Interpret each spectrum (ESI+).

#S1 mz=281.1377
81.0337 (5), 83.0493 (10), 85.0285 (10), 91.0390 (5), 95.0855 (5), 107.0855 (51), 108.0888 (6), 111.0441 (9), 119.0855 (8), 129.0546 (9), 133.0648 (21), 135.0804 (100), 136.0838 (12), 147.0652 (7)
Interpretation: Composition C15H21O5+; not identified further. (p = 0.99). Eluted at 324 s.
Peak formulas, by exact mass: 81.0337 C5H5O+; 83.0493 C5H7O+; 85.0285 C4H5O2+; 91.0390 C3H7O3+; 95.0855 C7H11+; 107.0855 C8H11+; 111.0441 C6H7O2+; 119.0855 C9H11+; 129.0546 C6H9O3+; 133.0648 C9H9O+; 135.0804 C9H11O+; 147.0652 C6H11O4+
Structure candidates for C15H22O6 [M+H-H2O]+, most likely first: 9% Cc1ccc(C2OC(CO)C(O)C(C(O)CO)O2)cc1C; 5% Cc1ccc(C2OCC(O)C(C(O)C(O)CO)O2)c(C)c1; 86% something else

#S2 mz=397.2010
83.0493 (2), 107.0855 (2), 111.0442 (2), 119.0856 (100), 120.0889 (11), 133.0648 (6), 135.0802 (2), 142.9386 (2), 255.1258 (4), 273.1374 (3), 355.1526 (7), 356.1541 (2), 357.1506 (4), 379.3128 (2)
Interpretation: Composition C24H29O5+; not identified further. (p = 0.96). Eluted at 326 s.
Peak formulas, by exact mass: 119.0856 C9H11+; 133.0648 C9H9O+; 355.1526 C21H23O5+ loss of C3H6
Structure candidates for C24H30O6 [M+H-H2O]+, most likely first: 21% Dimethyldibenzylidene sorbitol, Cc1ccc(C2OC3COC(c4ccc(C)c(C)c4)OC3C(C(O)CO)O2)cc1C; 7% Cc1ccc(C)c(C2OC3COC(c4cc(C)ccc4C)OC3C(C(O)CO)O2)c1; 72% something else

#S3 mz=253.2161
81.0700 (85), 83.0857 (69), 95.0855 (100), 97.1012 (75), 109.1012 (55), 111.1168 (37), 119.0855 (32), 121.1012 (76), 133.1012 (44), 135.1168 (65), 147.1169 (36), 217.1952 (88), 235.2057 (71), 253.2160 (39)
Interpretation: Composition C16H29O2+; not identified further. Likely class: Fatty Acyls. (p = 1.00). Eluted at 330 s.
Peak formulas, by exact mass: 81.0700 C6H9+; 83.0857 C6H11+; 95.0855 C7H11+; 97.1012 C7H13+; 109.1012 C8H13+; 111.1168 C8H15+; 119.0855 C9H11+; 133.1012 C10H13+; 217.1952 C16H25+ loss of 2 H2O; 235.2057 C16H27O+ loss of H2O; 253.2160 C16H29O2+ (precursor)

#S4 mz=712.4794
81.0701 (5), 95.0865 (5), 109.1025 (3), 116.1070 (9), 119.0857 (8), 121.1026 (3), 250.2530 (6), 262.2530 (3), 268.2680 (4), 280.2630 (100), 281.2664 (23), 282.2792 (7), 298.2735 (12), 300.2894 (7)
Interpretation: Unknown. Eluted at 330 s.

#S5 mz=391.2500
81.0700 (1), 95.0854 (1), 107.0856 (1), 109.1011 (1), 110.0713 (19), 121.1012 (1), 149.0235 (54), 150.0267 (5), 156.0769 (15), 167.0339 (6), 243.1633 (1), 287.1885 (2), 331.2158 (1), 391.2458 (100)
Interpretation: Unassigned. Eluted at 334 s.

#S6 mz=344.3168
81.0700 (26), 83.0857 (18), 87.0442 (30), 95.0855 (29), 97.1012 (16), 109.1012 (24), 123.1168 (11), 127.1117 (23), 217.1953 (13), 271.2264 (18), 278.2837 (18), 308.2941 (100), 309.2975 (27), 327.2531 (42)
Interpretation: Likely formula C20H41NO3 ([M+H]+, ion C20H42NO3+). (p = 0.97). Eluted at 339 s.
Peak formulas, by exact mass: 81.0700 C6H9+; 83.0857 C6H11+; 87.0442 C4H7O2+; 95.0855 C7H11+; 97.1012 C7H13+; 109.1012 C8H13+; 127.1117 C8H15O+; 271.2264 C16H31O3+ loss of C4H11N; 278.2837 C19H36N+ loss of CH6O3; 308.2941 C20H38NO+ loss of 2 H2O

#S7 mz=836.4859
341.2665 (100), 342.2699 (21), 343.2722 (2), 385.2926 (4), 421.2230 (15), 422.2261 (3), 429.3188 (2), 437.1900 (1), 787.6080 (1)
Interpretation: No confident match or formula. Eluted at 342 s.

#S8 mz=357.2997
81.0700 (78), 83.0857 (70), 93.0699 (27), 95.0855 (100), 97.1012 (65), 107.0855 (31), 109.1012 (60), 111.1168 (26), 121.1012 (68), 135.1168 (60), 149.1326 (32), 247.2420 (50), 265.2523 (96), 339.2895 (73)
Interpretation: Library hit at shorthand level: MG 18:1 | C21H40O4 | [M+H]+. Belongs to monoacylglycerol. Eluted at 355 s.
Peak formulas, by exact mass: 81.0700 C6H9+; 83.0857 C6H11+; 93.0699 C7H9+; 95.0855 C7H11+; 97.1012 C7H13+; 107.0855 C8H11+; 109.1012 C8H13+; 111.1168 C8H15+; 247.2420 C18H31+; 265.2523 C18H33O+ loss of C3H8O3; 339.2895 C21H39O3+ loss of H2O

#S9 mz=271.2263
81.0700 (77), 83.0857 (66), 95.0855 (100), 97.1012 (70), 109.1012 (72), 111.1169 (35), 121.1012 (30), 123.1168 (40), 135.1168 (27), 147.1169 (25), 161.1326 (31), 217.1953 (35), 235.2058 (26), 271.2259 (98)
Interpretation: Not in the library, but it fragments like 12-Hydroxy lauric acid (O=C(O)CCCCCCCCCCCO) offset by +54.0470 = +C4H6. (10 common, 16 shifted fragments) That gives C16H30O3 ([M+H]+). The scaffold is a hypothesis. Eluted at 356 s.
Peak formulas, by exact mass: 81.0700 C6H9+; 83.0857 C6H11+; 95.0855 C7H11+; 97.1012 C7H13+; 109.1012 C8H13+; 111.1169 C8H15+; 147.1169 C11H15+; 217.1953 C16H25+ loss of 3 H2O; 235.2058 C16H27O+ loss of 2 H2O; 271.2259 C16H31O3+ (precursor)

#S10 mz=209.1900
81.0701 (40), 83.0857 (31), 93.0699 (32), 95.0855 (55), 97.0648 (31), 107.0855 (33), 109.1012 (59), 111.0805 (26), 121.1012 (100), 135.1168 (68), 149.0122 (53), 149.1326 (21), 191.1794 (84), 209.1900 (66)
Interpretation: Composition C14H25O+; not identified further. Likely class: Fatty Acyls. (p = 1.00). Eluted at 365 s.
Peak formulas, by exact mass: 81.0701 C6H9+; 83.0857 C6H11+; 93.0699 C7H9+; 95.0855 C7H11+; 97.0648 C6H9O+; 107.0855 C8H11+; 109.1012 C8H13+; 111.0805 C7H11O+ loss of C7H14; 191.1794 C14H23+ loss of H2O; 209.1900 C14H25O+ (precursor)

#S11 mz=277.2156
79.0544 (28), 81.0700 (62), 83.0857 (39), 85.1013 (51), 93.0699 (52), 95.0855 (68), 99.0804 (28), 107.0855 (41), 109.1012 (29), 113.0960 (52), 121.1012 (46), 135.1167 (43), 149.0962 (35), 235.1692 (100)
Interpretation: Not annotated. Eluted at 367 s.

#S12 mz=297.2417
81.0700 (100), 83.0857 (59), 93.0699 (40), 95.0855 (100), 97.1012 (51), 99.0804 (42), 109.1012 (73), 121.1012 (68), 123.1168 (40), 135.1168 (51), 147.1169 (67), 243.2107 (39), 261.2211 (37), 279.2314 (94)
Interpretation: Composition C18H33O3+; not identified further. (p = 1.00). Eluted at 375 s.
Peak formulas, by exact mass: 81.0700 C6H9+; 83.0857 C6H11+; 93.0699 C7H9+; 95.0855 C7H11+; 97.1012 C7H13+; 99.0804 C6H11O+; 109.1012 C8H13+; 147.1169 C11H15+; 243.2107 C18H27+ loss of 3 H2O; 261.2211 C18H29O+ loss of 2 H2O; 279.2314 C18H31O2+ loss of H2O

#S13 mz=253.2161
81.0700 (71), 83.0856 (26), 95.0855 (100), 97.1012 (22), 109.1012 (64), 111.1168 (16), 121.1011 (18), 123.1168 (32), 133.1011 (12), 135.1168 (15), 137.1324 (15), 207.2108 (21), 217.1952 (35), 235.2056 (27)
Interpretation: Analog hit: FA 20:2 | [M+H]+ | delta -56.0626 | -C4H8. (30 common, 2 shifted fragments) So [M+H]+ of C16H28O2. Probably C4H8 fewer (shorter chain); the site is not known. The scaffold is a hypothesis. Eluted at 377 s.
Peak formulas, by exact mass: 81.0700 C6H9+; 83.0856 C6H11+; 95.0855 C7H11+; 97.1012 C7H13+; 109.1012 C8H13+; 111.1168 C8H15+; 133.1011 C10H13+; 137.1324 C10H17+; 217.1952 C16H25+ loss of 2 H2O; 235.2056 C16H27O+ loss of H2O

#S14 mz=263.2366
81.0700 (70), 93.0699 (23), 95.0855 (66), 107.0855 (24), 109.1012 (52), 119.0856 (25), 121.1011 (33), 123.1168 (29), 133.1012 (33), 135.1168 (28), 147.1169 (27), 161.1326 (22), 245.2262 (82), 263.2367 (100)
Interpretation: Composition C18H31O+; not identified further. Likely class: Fatty Acyls. (p = 1.00). Eluted at 377 s.
Peak formulas, by exact mass: 81.0700 C6H9+; 93.0699 C7H9+; 95.0855 C7H11+; 107.0855 C8H11+; 109.1012 C8H13+; 119.0856 C9H11+; 133.1012 C10H13+; 147.1169 C11H15+; 161.1326 C12H17+; 245.2262 C18H29+ loss of H2O; 263.2367 C18H31O+ (precursor)

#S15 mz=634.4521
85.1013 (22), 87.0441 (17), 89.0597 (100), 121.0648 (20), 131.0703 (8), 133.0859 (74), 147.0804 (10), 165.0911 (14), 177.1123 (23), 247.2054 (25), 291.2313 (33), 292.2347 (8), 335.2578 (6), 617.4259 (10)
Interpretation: Level 2: Nonoxynol-9 | C33H60O10 | [M+NH4]+ | CCCCCCCCCc1ccc(OCCOCCOCCOCCOCCOCCOCCOCCOCCO)cc1. Class: Phenol ethers. Eluted at 380 s.
Peak formulas, by exact mass: 85.1013 C6H13+ from *CCCCCC; 87.0441 C4H7O2+; 89.0597 C4H9O2+ from *CCOCCO; 121.0648 C8H9O+; 131.0703 C6H11O3+; 133.0859 C6H13O3+ from *CCOCCOCCO; 147.0804 C10H11O+; 165.0911 C10H13O2+; 177.1123 C8H17O4+ from *CCOCCOCCOCCO; 247.2054 C17H27O+ from *CCOc1ccc(CCCCCCCCC)cc1; 291.2313 C19H31O2+ from *CCOCCOc1ccc(CCCCCCCCC)cc1; 335.2578 C21H35O3+ from *CCOCCOCCOc1ccc(CCCCCCCCC)cc1; 617.4259 C33H61O10+ loss of NH3

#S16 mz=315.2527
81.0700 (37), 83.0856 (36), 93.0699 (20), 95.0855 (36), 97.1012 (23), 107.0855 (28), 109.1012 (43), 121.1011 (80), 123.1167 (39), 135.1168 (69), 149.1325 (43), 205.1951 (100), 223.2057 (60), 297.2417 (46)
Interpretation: Likely formula C18H34O4 ([M+H]+, ion C18H35O4+). Likely class: Glycerolipids. (p = 0.98). Eluted at 382 s.
Peak formulas, by exact mass: 81.0700 C6H9+; 83.0856 C6H11+; 93.0699 C7H9+; 95.0855 C7H11+; 97.1012 C7H13+; 107.0855 C8H11+; 109.1012 C8H13+; 205.1951 C15H25+; 223.2057 C15H27O+ loss of C3H8O3; 297.2417 C18H33O3+ loss of H2O

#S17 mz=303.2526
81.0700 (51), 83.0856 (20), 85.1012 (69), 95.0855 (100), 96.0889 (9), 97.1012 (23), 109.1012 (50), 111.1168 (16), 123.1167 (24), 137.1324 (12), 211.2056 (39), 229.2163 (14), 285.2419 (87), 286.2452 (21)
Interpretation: Tentative: MG 14:0 (C17H34O4, [M+H]+). Belongs to monoacylglycerol. Eluted at 386 s.
Peak formulas, by exact mass: 81.0700 C6H9+; 83.0856 C6H11+; 85.1012 C6H13+; 95.0855 C7H11+; 97.1012 C7H13+; 109.1012 C8H13+; 111.1168 C8H15+; 137.1324 C10H17+; 211.2056 C14H27O+ loss of C3H8O3; 229.2163 C14H29O2+ loss of C3H6O2; 285.2419 C17H33O3+ loss of H2O

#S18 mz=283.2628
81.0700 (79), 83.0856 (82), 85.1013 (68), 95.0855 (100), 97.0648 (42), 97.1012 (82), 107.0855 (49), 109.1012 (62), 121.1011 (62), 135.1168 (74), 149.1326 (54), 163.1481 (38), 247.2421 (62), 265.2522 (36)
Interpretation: Level 3: C18H34O2 | [M+H]+ | FA 18:1 or isomer. Belongs to fatty acid. Eluted at 398 s.
Peak formulas, by exact mass: 95.0855 C7H11+; 97.0648 C6H9O+; 97.1012 C7H13+; 107.0855 C8H11+; 109.1012 C8H13+; 247.2421 C18H31+ loss of 2 H2O; 265.2522 C18H33O+ loss of H2O

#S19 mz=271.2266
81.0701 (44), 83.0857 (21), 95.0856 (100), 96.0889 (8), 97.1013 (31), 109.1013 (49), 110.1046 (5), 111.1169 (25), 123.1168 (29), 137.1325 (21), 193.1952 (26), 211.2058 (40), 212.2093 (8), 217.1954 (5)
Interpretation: Likely formula C16H30O3 ([M+H]+, ion C16H31O3+). (p = 0.88). Eluted at 400 s.
Peak formulas, by exact mass: 81.0701 C6H9+; 83.0857 C6H11+; 95.0856 C7H11+; 97.1013 C7H13+; 109.1013 C8H13+; 111.1169 C8H15+; 137.1325 C10H17+; 193.1952 C14H25+ loss of C2H6O3; 211.2058 C14H27O+ loss of C2H4O2; 217.1954 C16H25+ loss of 3 H2O

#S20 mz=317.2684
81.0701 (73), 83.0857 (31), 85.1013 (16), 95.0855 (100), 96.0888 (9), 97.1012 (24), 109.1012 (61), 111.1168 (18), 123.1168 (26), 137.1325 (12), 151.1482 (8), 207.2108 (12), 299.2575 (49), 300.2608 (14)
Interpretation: [M+H]+ of MG 15:0, C18H36O4. (p = 0.96). Eluted at 402 s.
Peak formulas, by exact mass: 81.0701 C6H9+; 83.0857 C6H11+; 85.1013 C6H13+; 95.0855 C7H11+; 97.1012 C7H13+; 109.1012 C8H13+; 111.1168 C8H15+; 137.1325 C10H17+; 151.1482 C11H19+; 207.2108 C15H27+; 299.2575 C18H35O3+ loss of H2O

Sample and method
The study covers: Homo sapiens, Propionibacterium acnes
Mass spectrometer: Q Exactive
Preparation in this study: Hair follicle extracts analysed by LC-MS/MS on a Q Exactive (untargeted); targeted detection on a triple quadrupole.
This injection: material: hair follicle extract
Data set: hair follicles propimycin detection
Tags: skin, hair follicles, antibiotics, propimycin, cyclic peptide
